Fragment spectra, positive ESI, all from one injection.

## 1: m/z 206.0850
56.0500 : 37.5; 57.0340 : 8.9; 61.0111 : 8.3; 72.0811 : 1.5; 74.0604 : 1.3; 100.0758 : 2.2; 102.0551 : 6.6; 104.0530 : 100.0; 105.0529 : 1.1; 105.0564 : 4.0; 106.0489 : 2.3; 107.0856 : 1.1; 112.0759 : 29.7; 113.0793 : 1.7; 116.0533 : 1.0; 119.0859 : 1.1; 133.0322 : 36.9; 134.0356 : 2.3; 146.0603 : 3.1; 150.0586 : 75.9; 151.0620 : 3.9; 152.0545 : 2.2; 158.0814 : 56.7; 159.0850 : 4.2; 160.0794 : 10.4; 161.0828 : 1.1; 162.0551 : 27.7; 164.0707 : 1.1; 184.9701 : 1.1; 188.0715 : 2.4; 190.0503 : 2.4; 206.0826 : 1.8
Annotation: C8H15NO3S, [M+H]+, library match (level 2). SMILES CCC(=O)NC(CCSC)C(=O)O No standard was run, so an isomer is possible. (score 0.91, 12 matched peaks). RT 2.1 min.
Assigned peaks: 56.0500 = C3H6N+ loss of C5H10O3S; 57.0340 = C3H5O+ loss of C5H11NO2S; 61.0111 = C2H5S+ loss of C6H11NO3; 74.0604 = C3H8NO+ loss of C5H8O2S; 102.0551 = C4H8NO2+ loss of C4H8OS; 104.0530 = C4H10NS+ loss of C4H6O3; 112.0759 = C6H10NO+ loss of C2H6O2S; 133.0322 = C5H9O2S+ from *C(CCSC)C(=O)O; 150.0586 = C5H12NO2S+ from *NC(CCSC)C(=O)O; 158.0814 = C7H12NO3+ loss of CH4S; 160.0794 = C7H14NOS+ loss of CH2O2; 206.0826 = C8H16NO3S+ precursor

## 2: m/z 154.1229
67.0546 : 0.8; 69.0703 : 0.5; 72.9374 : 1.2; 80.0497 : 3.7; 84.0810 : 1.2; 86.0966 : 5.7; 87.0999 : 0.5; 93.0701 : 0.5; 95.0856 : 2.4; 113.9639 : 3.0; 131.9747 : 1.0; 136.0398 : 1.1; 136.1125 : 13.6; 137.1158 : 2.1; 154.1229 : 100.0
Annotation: Ion formula C9H16NO+; adduct and structure open. RT 2.1 min.
Assigned peaks: 67.0546 = C5H7+ loss of C4H9NO; 80.0497 = C5H6N+ loss of C4H10O; 84.0810 = C5H10N+ loss of C4H6O; 86.0966 = C5H12N+ loss of C4H4O; 95.0856 = C7H11+ loss of C2H5NO; 136.1125 = C9H14N+ loss of H2O; 154.1229 = C9H16NO+ precursor

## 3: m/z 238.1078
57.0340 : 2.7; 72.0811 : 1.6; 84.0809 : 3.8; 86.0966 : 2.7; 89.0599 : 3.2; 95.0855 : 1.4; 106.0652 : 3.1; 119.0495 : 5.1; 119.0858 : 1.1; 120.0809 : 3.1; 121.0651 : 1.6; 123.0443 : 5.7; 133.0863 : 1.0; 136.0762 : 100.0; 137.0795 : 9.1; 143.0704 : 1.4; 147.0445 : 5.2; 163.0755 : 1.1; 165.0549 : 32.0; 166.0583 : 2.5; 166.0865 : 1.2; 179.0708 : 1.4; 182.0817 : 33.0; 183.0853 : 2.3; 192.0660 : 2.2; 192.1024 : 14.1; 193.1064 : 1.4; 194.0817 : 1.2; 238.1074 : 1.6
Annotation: [M+H]+ of C12H15NO4; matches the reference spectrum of CCC(=O)NC(Cc1ccc(O)cc1)C(=O)O. Isomers are not excluded. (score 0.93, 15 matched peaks). RT 2.1 min.
Assigned peaks: 57.0340 = C3H5O+ loss of C9H11NO3; 72.0811 = C4H10N+ loss of C8H6O4; 86.0966 = C5H12N+ loss of C7H4O4; 89.0599 = C4H9O2+ loss of C8H7NO2; 119.0495 = C8H7O+ loss of C4H9NO3; 121.0651 = C8H9O+ loss of C4H7NO3; 123.0443 = C7H7O2+ loss of C5H9NO2; 133.0863 = C6H13O3+ loss of C6H3NO; 136.0762 = C8H10NO+ tyrosine immonium; 147.0445 = C9H7O2+ loss of C3H9NO2; 165.0549 = C9H9O3+ from *C(Cc1ccc(O)cc1)C(=O)O; 182.0817 = C9H12NO3+ from *NC(Cc1ccc(O)cc1)C(=O)O; 192.1024 = C11H14NO2+ loss of CH2O2; 238.1074 = C12H16NO4+ precursor

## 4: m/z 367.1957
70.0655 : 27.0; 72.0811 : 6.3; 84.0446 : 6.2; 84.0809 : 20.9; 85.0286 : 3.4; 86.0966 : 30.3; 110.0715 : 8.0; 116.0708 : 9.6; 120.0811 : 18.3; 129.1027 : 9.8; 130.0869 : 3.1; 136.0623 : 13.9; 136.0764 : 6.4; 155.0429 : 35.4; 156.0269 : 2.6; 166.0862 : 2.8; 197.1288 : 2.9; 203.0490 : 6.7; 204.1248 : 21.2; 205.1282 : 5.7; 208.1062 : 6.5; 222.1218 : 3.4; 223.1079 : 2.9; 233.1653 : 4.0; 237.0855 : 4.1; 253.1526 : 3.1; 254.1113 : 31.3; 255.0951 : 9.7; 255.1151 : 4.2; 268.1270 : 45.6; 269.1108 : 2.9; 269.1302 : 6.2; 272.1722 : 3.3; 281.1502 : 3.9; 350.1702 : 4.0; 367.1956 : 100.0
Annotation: C15H28N4NaO5+; most likely C15H28N4O5 as [M+Na]+. No structure assigned. RT 2.1 min.
Assigned peaks: 70.0655 = C4H8N+; 72.0811 = C4H10N+; 84.0446 = C4H6NO+; 84.0809 = C5H10N+; 85.0286 = C4H5O2+; 86.0966 = C5H12N+; 110.0715 = C5H8N3+; 116.0708 = C5H10NO2+; 120.0811 = C8H10N+; 129.1027 = C6H13N2O+; 130.0869 = C6H12NO2+; 136.0764 = C8H10NO+; 155.0429 = C4H8N2NaO3+; 156.0269 = C4H7NNaO4+; 166.0862 = C9H12NO2+; 197.1288 = C10H17N2O2+ loss of C5H11N2NaO3; 208.1062 = C8H15N3NaO2+ loss of C7H13NO3; 222.1218 = C9H17N3NaO2+ loss of C6H11NO3; 223.1079 = C11H15N2O3+ loss of C4H13N2NaO2; 233.1653 = C14H21N2O+ loss of CH7N2NaO4; 237.0855 = C9H14N2NaO4+ loss of C6H14N2O; 253.1526 = C11H22N2NaO3+ loss of C4H6N2O2; 254.1113 = C9H17N3NaO4+ loss of C6H11NO; 255.0951 = C9H16N2NaO5+ loss of C6H12N2; 268.1270 = C10H19N3NaO4+ loss of C5H9NO; 269.1108 = C10H18N2NaO5+ loss of C5H10N2; 281.1502 = C14H21N2O4+ loss of CH7N2NaO; 350.1702 = C15H25N3NaO5+ loss of NH3; 367.1956 = C15H28N4NaO5+ precursor

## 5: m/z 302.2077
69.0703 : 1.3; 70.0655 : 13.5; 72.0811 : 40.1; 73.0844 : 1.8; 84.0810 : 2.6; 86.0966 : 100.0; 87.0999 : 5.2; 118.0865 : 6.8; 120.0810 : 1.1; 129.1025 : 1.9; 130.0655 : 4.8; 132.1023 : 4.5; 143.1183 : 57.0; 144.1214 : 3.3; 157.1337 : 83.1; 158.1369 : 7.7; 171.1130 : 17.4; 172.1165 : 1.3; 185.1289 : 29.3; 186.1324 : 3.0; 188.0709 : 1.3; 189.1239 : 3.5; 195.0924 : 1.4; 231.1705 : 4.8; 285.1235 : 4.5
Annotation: C14H28N3O4+; most likely C14H27N3O4 as [M+H]+. No structure assigned. RT 2.1 min.
Assigned peaks: 70.0655 = C4H8N+; 72.0811 = C4H10N+; 86.0966 = C5H12N+; 118.0865 = C5H12NO2+ loss of C9H16N2O2; 130.0655 = C9H8N+ loss of C5H20N2O4; 132.1023 = C6H14NO2+ loss of C8H14N2O2; 143.1183 = C7H15N2O+ loss of C7H13NO3; 157.1337 = C8H17N2O+ loss of C6H11NO3; 171.1130 = C8H15N2O2+ loss of C6H13NO2; 185.1289 = C9H17N2O2+ loss of C5H11NO2; 231.1705 = C11H23N2O3+ loss of C3H5NO

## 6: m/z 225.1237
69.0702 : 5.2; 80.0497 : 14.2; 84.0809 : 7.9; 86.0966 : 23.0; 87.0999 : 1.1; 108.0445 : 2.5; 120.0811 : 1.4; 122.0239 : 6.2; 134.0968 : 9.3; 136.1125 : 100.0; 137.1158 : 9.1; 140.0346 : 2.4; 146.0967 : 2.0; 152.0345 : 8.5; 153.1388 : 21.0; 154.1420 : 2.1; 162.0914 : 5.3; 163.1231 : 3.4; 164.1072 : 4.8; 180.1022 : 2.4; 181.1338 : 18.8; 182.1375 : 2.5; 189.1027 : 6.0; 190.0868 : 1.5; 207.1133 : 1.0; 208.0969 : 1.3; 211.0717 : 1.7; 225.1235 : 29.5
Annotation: Ion formula C11H17N2O3+; adduct and structure open. RT 2.2 min.
Assigned peaks: 69.0702 = C5H9+ loss of C6H8N2O3; 80.0497 = C5H6N+ loss of C6H11NO3; 84.0809 = C5H10N+ loss of C6H7NO3; 86.0966 = C5H12N+ loss of C6H5NO3; 122.0239 = C6H4NO2+ loss of C5H13NO; 134.0968 = C9H12N+ loss of C2H5NO3; 136.1125 = C9H14N+ loss of C2H3NO3; 152.0345 = C7H6NO3+ loss of C4H11N; 153.1388 = C9H17N2+ loss of C2O3; 162.0914 = C10H12NO+ loss of CH5NO2; 164.1072 = C10H14NO+ loss of CH3NO2; 181.1338 = C10H17N2O+ loss of CO2; 189.1027 = C11H13N2O+ loss of 2 H2O; 225.1235 = C11H17N2O3+ precursor

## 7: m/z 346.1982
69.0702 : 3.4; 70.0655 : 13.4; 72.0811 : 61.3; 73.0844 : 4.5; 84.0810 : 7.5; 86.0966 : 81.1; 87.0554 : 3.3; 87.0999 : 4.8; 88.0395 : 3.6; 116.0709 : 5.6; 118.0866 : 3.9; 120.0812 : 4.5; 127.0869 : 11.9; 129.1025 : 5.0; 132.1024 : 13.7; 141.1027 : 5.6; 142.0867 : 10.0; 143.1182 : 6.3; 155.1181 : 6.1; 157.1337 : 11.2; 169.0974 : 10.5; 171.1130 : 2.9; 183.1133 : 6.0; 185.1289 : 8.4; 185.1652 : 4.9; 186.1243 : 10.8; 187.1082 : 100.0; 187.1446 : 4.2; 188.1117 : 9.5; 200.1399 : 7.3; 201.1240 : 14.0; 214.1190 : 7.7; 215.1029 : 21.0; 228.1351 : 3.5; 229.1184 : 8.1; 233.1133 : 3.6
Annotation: C15H28N3O6+; most likely C15H27N3O6 as [M+H]+. No structure assigned. Likely class: Polypeptides. RT 2.2 min.
Assigned peaks: 70.0655 = C4H8N+; 72.0811 = C4H10N+; 84.0810 = C5H10N+; 86.0966 = C5H12N+; 116.0709 = C5H10NO2+; 120.0812 = C8H10N+; 127.0869 = C6H11N2O+; 129.1025 = C6H13N2O+; 132.1024 = C6H14NO2+; 141.1027 = C7H13N2O+; 142.0867 = C7H12NO2+; 143.1182 = C7H15N2O+; 155.1181 = C8H15N2O+ loss of C7H13NO5; 157.1337 = C8H17N2O+ loss of C7H11NO5; 169.0974 = C8H13N2O2+ loss of C7H15NO4; 183.1133 = C9H15N2O2+ loss of C6H13NO4; 185.1289 = C9H17N2O2+ loss of C6H11NO4; 185.1652 = C10H21N2O+ loss of C5H7NO5; 186.1243 = C8H16N3O2+ loss of C7H12O4; 187.1082 = C8H15N2O3+ loss of C7H13NO3; 187.1446 = C9H19N2O2+ loss of C6H9NO4; 200.1399 = C9H18N3O2+ loss of C6H10O4; 201.1240 = C9H17N2O3+ loss of C6H11NO3; 214.1190 = C9H16N3O3+ loss of C6H12O3; 215.1029 = C9H15N2O4+ loss of C6H13NO2; 229.1184 = C10H17N2O4+ loss of C5H11NO2

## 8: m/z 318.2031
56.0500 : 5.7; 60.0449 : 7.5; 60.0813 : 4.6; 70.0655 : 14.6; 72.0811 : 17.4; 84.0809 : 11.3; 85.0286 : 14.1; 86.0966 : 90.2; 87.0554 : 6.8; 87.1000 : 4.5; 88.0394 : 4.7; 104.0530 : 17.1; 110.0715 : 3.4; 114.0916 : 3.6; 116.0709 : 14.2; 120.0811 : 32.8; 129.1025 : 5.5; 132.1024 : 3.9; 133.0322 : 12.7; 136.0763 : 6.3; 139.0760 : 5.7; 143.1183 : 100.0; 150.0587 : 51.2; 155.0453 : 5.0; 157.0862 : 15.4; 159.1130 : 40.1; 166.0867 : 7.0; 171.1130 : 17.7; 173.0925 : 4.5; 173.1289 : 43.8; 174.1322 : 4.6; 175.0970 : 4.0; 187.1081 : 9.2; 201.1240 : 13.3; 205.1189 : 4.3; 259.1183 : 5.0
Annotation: C14H28N3O5+; most likely C14H27N3O5 as [M+H]+. No structure assigned. Likely class: Carboxylic acids and derivatives. RT 2.2 min.
Assigned peaks: 56.0500 = C3H6N+; 60.0449 = C2H6NO+; 60.0813 = C3H10N+; 70.0655 = C4H8N+; 72.0811 = C4H10N+; 84.0809 = C5H10N+; 85.0286 = C4H5O2+; 86.0966 = C5H12N+; 87.0554 = C3H7N2O+; 88.0394 = C3H6NO2+; 116.0709 = C5H10NO2+; 120.0811 = C8H10N+ loss of C6H18N2O5; 129.1025 = C6H13N2O+ loss of C8H15NO4; 136.0763 = C8H10NO+ loss of C6H18N2O4; 139.0760 = C8H11O2+ loss of C6H17N3O3; 143.1183 = C7H15N2O+ loss of C7H13NO4; 155.0453 = C6H7N2O3+ loss of C8H21NO2; 157.0862 = C8H13O3+ loss of C6H15N3O2; 159.1130 = C7H15N2O2+ loss of C7H13NO3; 166.0867 = C9H12NO2+ loss of C5H16N2O3; 171.1130 = C8H15N2O2+ loss of C6H13NO3; 173.0925 = C7H13N2O3+ loss of C7H15NO2; 173.1289 = C8H17N2O2+ loss of C6H11NO3; 187.1081 = C8H15N2O3+ loss of C6H13NO2; 201.1240 = C9H17N2O3+ loss of C5H11NO2; 205.1189 = C8H17N2O4+ loss of C6H11NO

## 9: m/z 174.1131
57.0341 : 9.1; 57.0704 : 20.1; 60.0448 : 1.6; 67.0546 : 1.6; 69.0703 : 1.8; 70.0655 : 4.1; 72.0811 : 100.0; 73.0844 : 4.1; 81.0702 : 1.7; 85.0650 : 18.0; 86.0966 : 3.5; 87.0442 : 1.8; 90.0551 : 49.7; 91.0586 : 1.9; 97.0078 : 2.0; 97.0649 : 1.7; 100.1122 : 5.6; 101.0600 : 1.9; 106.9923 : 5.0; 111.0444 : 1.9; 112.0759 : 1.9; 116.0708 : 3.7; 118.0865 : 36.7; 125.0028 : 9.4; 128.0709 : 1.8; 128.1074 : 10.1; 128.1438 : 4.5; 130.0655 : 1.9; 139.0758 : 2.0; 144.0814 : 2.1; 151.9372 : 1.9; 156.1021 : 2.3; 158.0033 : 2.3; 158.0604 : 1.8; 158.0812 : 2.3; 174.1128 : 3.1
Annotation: C8H16NO3+; most likely C8H15NO3 as [M+H]+. No structure assigned. RT 2.2 min.
Assigned peaks: 57.0341 = C3H5O+ loss of C5H11NO2; 57.0704 = C4H9+ loss of C4H7NO3; 70.0655 = C4H8N+ loss of C4H8O3; 72.0811 = C4H10N+ loss of C4H6O3; 85.0650 = C5H9O+ loss of C3H7NO2; 90.0551 = C3H8NO2+ loss of C5H8O; 100.1122 = C6H14N+ loss of C2H2O3; 118.0865 = C5H12NO2+ loss of C3H4O; 128.1074 = C7H14NO+ loss of CH2O2; 174.1128 = C8H16NO3+ precursor

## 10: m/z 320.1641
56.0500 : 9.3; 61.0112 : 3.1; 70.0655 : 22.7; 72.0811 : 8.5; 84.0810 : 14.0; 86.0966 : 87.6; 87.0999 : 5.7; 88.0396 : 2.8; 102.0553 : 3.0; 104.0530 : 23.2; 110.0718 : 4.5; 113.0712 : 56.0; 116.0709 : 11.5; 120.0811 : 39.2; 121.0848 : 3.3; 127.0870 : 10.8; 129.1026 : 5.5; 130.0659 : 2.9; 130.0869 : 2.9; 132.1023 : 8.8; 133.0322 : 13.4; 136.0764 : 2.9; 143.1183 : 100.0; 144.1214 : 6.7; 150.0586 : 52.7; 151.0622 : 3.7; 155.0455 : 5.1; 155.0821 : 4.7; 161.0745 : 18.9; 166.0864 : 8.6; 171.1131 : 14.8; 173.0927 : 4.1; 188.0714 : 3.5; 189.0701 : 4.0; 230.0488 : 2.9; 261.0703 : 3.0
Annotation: C13H26N3O4S+; most likely C13H25N3O4S as [M+H]+. No structure assigned. Likely class: Carboxylic acids and derivatives. RT 2.2 min.
Candidates for C13H25N3O4S [M+H]+, with the chance of each: Gly-Leu-Met, CSCCC(NC(=O)C(CC(C)C)NC(=O)CN)C(=O)O (0.21); Gly-Ile-Met, CCC(C)C(NC(=O)CN)C(=O)NC(CCSC)C(=O)O (0.04); none of these (0.75)
Assigned peaks: 56.0500 = C3H6N+; 70.0655 = C4H8N+; 72.0811 = C4H10N+; 84.0810 = C5H10N+; 86.0966 = C5H12N+; 104.0530 = C4H10NS+; 110.0718 = C5H8N3+; 113.0712 = C5H9N2O+; 116.0709 = C5H10NO2+; 120.0811 = C8H10N+; 127.0870 = C6H11N2O+ loss of C7H15NO3S; 129.1026 = C6H13N2O+ loss of C7H13NO3S; 132.1023 = C6H14NO2+ loss of C7H12N2O2S; 133.0322 = C5H9O2S+ loss of C8H17N3O2; 143.1183 = C7H15N2O+ loss of C6H11NO3S; 150.0586 = C5H12NO2S+ loss of C8H14N2O2; 155.0455 = C6H7N2O3+ loss of C7H19NOS; 155.0821 = C7H11N2O2+ loss of C6H15NO2S; 161.0745 = C6H13N2OS+ loss of C7H13NO3; 166.0864 = C9H12NO2+ loss of C4H14N2O2S; 171.1131 = C8H15N2O2+ loss of C5H11NO2S; 173.0927 = C7H13N2O3+ loss of C6H13NOS; 189.0701 = C7H13N2O2S+ loss of C6H13NO2

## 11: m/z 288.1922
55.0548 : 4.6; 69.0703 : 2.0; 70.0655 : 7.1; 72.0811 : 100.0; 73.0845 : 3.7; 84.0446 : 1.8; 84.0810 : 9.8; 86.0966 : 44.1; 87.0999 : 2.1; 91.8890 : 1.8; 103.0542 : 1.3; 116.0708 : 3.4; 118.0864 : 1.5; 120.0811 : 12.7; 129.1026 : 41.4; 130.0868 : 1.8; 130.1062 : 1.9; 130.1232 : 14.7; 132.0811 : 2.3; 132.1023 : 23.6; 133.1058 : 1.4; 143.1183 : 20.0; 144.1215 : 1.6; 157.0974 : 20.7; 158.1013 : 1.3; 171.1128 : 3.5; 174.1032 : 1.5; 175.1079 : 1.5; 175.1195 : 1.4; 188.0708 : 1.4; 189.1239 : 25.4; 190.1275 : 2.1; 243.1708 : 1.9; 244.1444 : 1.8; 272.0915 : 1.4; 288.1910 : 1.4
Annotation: C13H26N3O4+; most likely C13H25N3O4 as [M+H]+. No structure assigned. Likely class: Polypeptides. RT 2.2 min.
Candidates for C13H25N3O4 [M+H]+, with the chance of each: Val-Gly-Ile, CCC(C)C(NC(=O)CNC(=O)C(N)C(C)C)C(=O)O (0.36); Val-Gly-Leu, CC(C)CC(NC(=O)CNC(=O)C(N)C(C)C)C(=O)O (0.09); none of these (0.55)
Assigned peaks: 55.0548 = C4H7+; 70.0655 = C4H8N+; 72.0811 = C4H10N+; 84.0810 = C5H10N+; 86.0966 = C5H12N+; 120.0811 = C8H10N+ loss of C5H16N2O4; 129.1026 = C6H13N2O+ loss of C7H13NO3; 130.1232 = C7H16NO+ loss of C6H10N2O3; 132.1023 = C6H14NO2+ loss of C7H12N2O2; 143.1183 = C7H15N2O+ loss of C6H11NO3; 157.0974 = C7H13N2O2+ loss of C6H13NO2; 189.1239 = C8H17N2O3+ loss of C5H9NO; 288.1910 = C13H26N3O4+ precursor

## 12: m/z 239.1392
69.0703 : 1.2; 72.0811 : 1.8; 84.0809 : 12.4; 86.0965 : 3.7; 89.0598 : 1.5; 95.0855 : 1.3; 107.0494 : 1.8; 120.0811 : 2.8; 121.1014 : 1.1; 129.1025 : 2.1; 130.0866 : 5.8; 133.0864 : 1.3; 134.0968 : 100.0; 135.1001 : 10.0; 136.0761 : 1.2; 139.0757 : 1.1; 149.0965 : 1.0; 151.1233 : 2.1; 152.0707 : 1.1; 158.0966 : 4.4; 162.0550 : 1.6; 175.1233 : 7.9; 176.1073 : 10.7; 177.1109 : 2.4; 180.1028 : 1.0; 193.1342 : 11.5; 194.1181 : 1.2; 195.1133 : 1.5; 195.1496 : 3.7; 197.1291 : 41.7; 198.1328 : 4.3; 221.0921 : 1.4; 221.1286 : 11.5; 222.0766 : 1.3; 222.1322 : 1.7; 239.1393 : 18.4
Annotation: C12H19N2O3+; most likely C12H18N2O3 as [M+H]+. No structure assigned. RT 2.3 min.
Candidates for C12H18N2O3 [M+H]+, with the chance of each: CC(=O)NC(CCCCn1cccc1)C(=O)O (in silico) (0.13); CC(=O)c1cccn1CCCCC(N)C(=O)O (in silico) (0.06); none of these (0.81)
Assigned peaks: 84.0809 = C5H10N+ loss of C7H9NO3; 130.0866 = C6H12NO2+ loss of C6H7NO; 134.0968 = C9H12N+ loss of C3H7NO3; 158.0966 = C11H12N+ loss of CH7NO3; 175.1233 = C11H15N2+ loss of CH2O2 + H2O; 176.1073 = C11H14NO+ loss of CH5NO2; 193.1342 = C11H17N2O+ loss of CH2O2; 197.1291 = C10H17N2O2+ loss of C2H2O; 221.1286 = C12H17N2O2+ loss of H2O; 239.1393 = C12H19N2O3+ precursor

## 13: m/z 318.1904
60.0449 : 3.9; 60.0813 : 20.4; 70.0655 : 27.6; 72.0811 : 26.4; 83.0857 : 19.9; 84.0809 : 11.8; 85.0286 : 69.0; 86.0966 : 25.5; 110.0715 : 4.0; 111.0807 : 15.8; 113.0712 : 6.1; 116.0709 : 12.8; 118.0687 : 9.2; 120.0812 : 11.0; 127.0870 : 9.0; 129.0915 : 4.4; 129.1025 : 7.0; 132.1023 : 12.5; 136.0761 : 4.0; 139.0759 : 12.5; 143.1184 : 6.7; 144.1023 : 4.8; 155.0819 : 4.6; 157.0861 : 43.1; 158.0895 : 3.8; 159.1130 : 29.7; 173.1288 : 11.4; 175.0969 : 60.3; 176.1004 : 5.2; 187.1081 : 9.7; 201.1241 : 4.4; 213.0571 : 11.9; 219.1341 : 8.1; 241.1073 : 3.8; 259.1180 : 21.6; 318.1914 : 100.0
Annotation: CAR 8:1;O2, C15H27NO6, [M+H]+; acylcarnitine by its class-specific fragments. Only the carbons, unsaturation and extra oxygens of the chain are known. RT 2.3 min.
Assigned peaks: 60.0449 = C2H6NO+; 60.0813 = C3H10N+; 70.0655 = C4H8N+; 72.0811 = C4H10N+; 83.0857 = C6H11+; 84.0809 = C5H10N+; 85.0286 = C4H5O2+; 86.0966 = C5H12N+; 111.0807 = C7H11O+; 116.0709 = C5H10NO2+; 120.0812 = C8H10N+ loss of C7H18O6; 129.0915 = C7H13O2+ loss of C8H15NO4; 132.1023 = C6H14NO2+ loss of C9H14O4; 136.0761 = C8H10NO+ loss of C7H18O5; 139.0759 = C8H11O2+ loss of C7H17NO4; 144.1023 = C7H14NO2+ loss of C8H14O4; 157.0861 = C8H13O3+ loss of C7H15NO3; 175.0969 = C8H15O4+ loss of C7H13NO2; 241.1073 = C12H17O5+ loss of C3H11NO; 259.1180 = C12H19O6+ loss of C3H9N; 318.1914 = C15H28NO6+ precursor

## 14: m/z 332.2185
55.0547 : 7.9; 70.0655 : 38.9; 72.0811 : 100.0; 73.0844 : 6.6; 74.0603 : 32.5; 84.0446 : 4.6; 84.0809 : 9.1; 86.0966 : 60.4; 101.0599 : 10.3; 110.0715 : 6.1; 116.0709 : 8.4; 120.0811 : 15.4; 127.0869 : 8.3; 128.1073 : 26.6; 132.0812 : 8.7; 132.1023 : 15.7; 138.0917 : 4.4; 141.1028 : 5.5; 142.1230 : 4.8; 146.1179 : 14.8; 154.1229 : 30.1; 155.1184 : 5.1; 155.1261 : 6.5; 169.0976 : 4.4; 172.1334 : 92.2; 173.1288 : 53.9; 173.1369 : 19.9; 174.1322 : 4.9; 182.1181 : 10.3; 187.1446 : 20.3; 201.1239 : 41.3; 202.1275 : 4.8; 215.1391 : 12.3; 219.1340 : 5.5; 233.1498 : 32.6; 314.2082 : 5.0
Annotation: C15H30N3O5+; most likely C15H29N3O5 as [M+H]+. No structure assigned. RT 2.3 min.
Assigned peaks: 55.0547 = C4H7+; 70.0655 = C4H8N+; 72.0811 = C4H10N+; 74.0603 = C3H8NO+; 84.0446 = C4H6NO+; 84.0809 = C5H10N+; 86.0966 = C5H12N+; 101.0599 = C5H9O2+; 110.0715 = C5H8N3+; 116.0709 = C5H10NO2+; 120.0811 = C8H10N+; 127.0869 = C6H11N2O+; 128.1073 = C7H14NO+; 132.0812 = C9H10N+; 132.1023 = C6H14NO2+; 138.0917 = C8H12NO+ loss of C7H18N2O4; 141.1028 = C7H13N2O+ loss of C8H17NO4; 142.1230 = C8H16NO+ loss of C7H14N2O4; 146.1179 = C7H16NO2+ loss of C8H14N2O3; 154.1229 = C9H16NO+ loss of C6H14N2O4; 155.1184 = C8H15N2O+ loss of C7H15NO4; 169.0976 = C8H13N2O2+ loss of C7H17NO3; 172.1334 = C9H18NO2+ loss of C6H12N2O3; 173.1288 = C8H17N2O2+ loss of C7H13NO3; 182.1181 = C10H16NO2+ loss of C5H14N2O3; 187.1446 = C9H19N2O2+ loss of C6H11NO3; 201.1239 = C9H17N2O3+ loss of C6H13NO2; 215.1391 = C10H19N2O3+ loss of C5H11NO2; 219.1340 = C9H19N2O4+ loss of C6H11NO; 233.1498 = C10H21N2O4+ loss of C5H9NO; 314.2082 = C15H28N3O4+ loss of H2O

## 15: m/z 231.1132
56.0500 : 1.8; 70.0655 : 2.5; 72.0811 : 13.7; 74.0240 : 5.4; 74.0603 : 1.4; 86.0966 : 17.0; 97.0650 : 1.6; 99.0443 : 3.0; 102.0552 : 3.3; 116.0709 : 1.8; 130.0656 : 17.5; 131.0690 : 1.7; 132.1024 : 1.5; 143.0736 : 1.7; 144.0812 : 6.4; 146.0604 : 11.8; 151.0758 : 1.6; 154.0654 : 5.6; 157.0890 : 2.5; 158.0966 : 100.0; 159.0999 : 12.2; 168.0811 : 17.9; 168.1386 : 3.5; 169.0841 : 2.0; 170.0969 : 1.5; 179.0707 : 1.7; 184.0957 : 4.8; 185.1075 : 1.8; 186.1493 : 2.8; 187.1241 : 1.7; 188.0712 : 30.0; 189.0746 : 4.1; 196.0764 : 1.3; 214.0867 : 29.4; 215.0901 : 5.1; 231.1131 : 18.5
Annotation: Tetrahydroharman-3-carboxylic acid, C13H14N2O2, [M+H]+, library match (level 2). SMILES CC1NC(C(=O)O)Cc2c1[nH]c1ccccc21. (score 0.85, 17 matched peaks). RT 2.3 min.
Assigned peaks: 56.0500 = C3H6N+ loss of C10H9NO2; 74.0240 = C2H4NO2+ loss of C11H11N; 102.0552 = C4H8NO2+ loss of C9H7N; 130.0656 = C9H8N+ indolylmethyl (quinolinium); 144.0812 = C10H10N+ loss of C3H5NO2; 146.0604 = C9H8NO+ loss of C4H7NO; 154.0654 = C11H8N+ loss of C2H7NO2; 158.0966 = C11H12N+ loss of C2H3NO2; 168.0811 = C12H10N+ loss of CH5NO2; 170.0969 = C12H12N+ loss of CH3NO2; 185.1075 = C12H13N2+ loss of CH2O2; 187.1241 = C12H15N2+ loss of CO2; 188.0712 = C11H10NO2+ loss of C2H5N; 196.0764 = C13H10NO+ loss of H2O + NH3; 214.0867 = C13H12NO2+ loss of NH3; 231.1131 = C13H15N2O2+ precursor

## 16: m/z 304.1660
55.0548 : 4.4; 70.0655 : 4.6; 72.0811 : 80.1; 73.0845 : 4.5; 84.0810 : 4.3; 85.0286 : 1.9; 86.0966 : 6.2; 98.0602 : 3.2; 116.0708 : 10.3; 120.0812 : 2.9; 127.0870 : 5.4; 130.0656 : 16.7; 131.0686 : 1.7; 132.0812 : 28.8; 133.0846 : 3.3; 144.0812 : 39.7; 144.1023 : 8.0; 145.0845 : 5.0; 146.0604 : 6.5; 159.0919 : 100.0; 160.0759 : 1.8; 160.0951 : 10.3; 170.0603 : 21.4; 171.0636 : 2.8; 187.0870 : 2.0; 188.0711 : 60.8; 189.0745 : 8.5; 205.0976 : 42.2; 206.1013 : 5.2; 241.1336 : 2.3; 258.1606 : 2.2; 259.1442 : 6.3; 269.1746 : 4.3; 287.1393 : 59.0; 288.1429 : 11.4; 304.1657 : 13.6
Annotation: C16H21N3O3, [M+H]+: Val-trp or an isomer (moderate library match). CC(C)C(N)C(=O)NC(Cc1c[nH]c2ccccc12)C(=O)O. Belongs to Organic acids and derivatives > Carboxylic acids and derivatives. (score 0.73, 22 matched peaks). RT 2.3 min.
Assigned peaks: 55.0548 = C4H7+; 70.0655 = C4H8N+; 72.0811 = C4H10N+; 84.0810 = C5H10N+; 86.0966 = C5H12N+; 116.0708 = C5H10NO2+ loss of C11H12N2O; 120.0812 = C8H10N+ loss of C8H12N2O3; 127.0870 = C6H11N2O+ loss of C10H11NO2; 130.0656 = C9H8N+ loss of C7H14N2O3; 132.0812 = C9H10N+ loss of C7H12N2O3; 144.0812 = C10H10N+ loss of C6H12N2O3; 144.1023 = C7H14NO2+ loss of C9H8N2O; 146.0604 = C9H8NO+ loss of C7H14N2O2; 159.0919 = C10H11N2+ loss of C6H11NO3; 170.0603 = C11H8NO+ loss of C5H14N2O2; 187.0870 = C11H11N2O+ loss of C5H11NO2; 188.0711 = C11H10NO2+ loss of C5H12N2O; 205.0976 = C11H13N2O2+ loss of C5H9NO; 258.1606 = C15H20N3O+ loss of CH2O2; 287.1393 = C16H19N2O3+ loss of NH3; 304.1657 = C16H22N3O3+ precursor

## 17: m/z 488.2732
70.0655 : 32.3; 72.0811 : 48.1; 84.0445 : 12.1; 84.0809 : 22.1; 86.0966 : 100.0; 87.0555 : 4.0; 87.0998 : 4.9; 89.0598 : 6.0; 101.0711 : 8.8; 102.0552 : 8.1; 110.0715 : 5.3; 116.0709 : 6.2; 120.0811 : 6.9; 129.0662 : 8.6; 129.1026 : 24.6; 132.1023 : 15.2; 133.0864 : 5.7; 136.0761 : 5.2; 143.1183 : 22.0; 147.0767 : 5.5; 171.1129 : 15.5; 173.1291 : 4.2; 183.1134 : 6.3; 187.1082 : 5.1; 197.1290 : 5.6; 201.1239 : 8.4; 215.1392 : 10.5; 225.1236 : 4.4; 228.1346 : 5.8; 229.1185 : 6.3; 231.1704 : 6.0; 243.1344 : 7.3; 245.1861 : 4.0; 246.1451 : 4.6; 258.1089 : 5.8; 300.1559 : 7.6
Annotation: C21H38N5O8+; most likely C21H37N5O8 as [M+H]+. No structure assigned. RT 2.3 min.
Assigned peaks: 70.0655 = C4H8N+; 72.0811 = C4H10N+; 84.0445 = C4H6NO+; 84.0809 = C5H10N+; 86.0966 = C5H12N+; 89.0598 = C4H9O2+; 101.0711 = C4H9N2O+; 102.0552 = C4H8NO2+; 110.0715 = C5H8N3+; 116.0709 = C5H10NO2+; 120.0811 = C8H10N+; 129.0662 = C5H9N2O2+; 129.1026 = C6H13N2O+; 132.1023 = C6H14NO2+; 133.0864 = C6H13O3+; 136.0761 = C8H10NO+; 143.1183 = C7H15N2O+; 147.0767 = C5H11N2O3+; 171.1129 = C8H15N2O2+; 173.1291 = C8H17N2O2+; 183.1134 = C9H15N2O2+; 187.1082 = C8H15N2O3+; 197.1290 = C10H17N2O2+; 201.1239 = C9H17N2O3+; 215.1392 = C10H19N2O3+; 225.1236 = C11H17N2O3+; 228.1346 = C10H18N3O3+; 229.1185 = C10H17N2O4+; 231.1704 = C11H23N2O3+; 243.1344 = C11H19N2O4+; 245.1861 = C12H25N2O3+; 246.1451 = C10H20N3O4+; 258.1089 = C10H16N3O5+; 300.1559 = C13H22N3O5+ loss of C8H16N2O3

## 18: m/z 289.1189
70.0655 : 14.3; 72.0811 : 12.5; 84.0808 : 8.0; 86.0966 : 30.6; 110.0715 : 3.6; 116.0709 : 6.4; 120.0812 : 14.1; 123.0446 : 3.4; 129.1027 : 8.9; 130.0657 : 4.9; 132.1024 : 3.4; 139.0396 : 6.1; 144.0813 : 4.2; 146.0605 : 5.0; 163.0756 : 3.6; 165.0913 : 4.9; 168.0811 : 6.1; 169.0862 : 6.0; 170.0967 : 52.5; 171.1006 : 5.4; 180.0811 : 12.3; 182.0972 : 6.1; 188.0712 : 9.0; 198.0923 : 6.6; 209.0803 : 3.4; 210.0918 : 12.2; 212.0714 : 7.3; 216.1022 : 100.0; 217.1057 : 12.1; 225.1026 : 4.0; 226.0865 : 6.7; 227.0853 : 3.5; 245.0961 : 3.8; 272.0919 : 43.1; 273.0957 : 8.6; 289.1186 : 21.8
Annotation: C15H17N2O4+; most likely C15H16N2O4 as [M+H]+. No structure assigned. Likely class: Harmala alkaloids. RT 2.4 min.
Candidates for C15H16N2O4 [M+H]+, with the chance of each: O=C(O)CCC1NC(C(=O)O)Cc2c1[nH]c1ccccc21 (0.50); O=C(O)CCC1(C(=O)O)NCCc2c1[nH]c1ccccc21 (0.05); none of these (0.45)
Assigned peaks: 70.0655 = C4H8N+; 72.0811 = C4H10N+; 84.0808 = C5H10N+; 86.0966 = C5H12N+; 116.0709 = C5H10NO2+ loss of C10H7NO2; 120.0812 = C8H10N+ loss of C7H7NO4; 130.0657 = C9H8N+ loss of C6H9NO4; 139.0396 = C7H7O3+ loss of C8H10N2O; 144.0813 = C10H10N+ loss of C5H7NO4; 146.0605 = C9H8NO+ loss of C6H9NO3; 165.0913 = C10H13O2+ loss of C5H4N2O2; 168.0811 = C12H10N+ loss of C3H7NO4; 169.0862 = C9H13O3+ loss of C6H4N2O; 170.0967 = C12H12N+ loss of C3H5NO4; 180.0811 = C13H10N+ loss of C2H7NO4; 182.0972 = C13H12N+ loss of C2H5NO4; 188.0712 = C11H10NO2+ loss of C4H7NO2; 198.0923 = C13H12NO+ loss of C2H5NO3; 210.0918 = C14H12NO+ loss of CH5NO3; 212.0714 = C13H10NO2+ loss of C2H7NO2; 216.1022 = C13H14NO2+ loss of C2H3NO2; 225.1026 = C14H13N2O+ loss of CH2O2 + H2O; 226.0865 = C14H12NO2+ loss of CH5NO2; 272.0919 = C15H14NO4+ loss of NH3; 289.1186 = C15H17N2O4+ precursor

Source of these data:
Source: Homo sapiens
MS platform: Q Exactive
Preparation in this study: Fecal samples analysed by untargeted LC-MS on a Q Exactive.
Sample metadata: clinical group: inflammatory bowel disease; material: feces
Study: IBD Stool Samples Metabolomics
Keywords: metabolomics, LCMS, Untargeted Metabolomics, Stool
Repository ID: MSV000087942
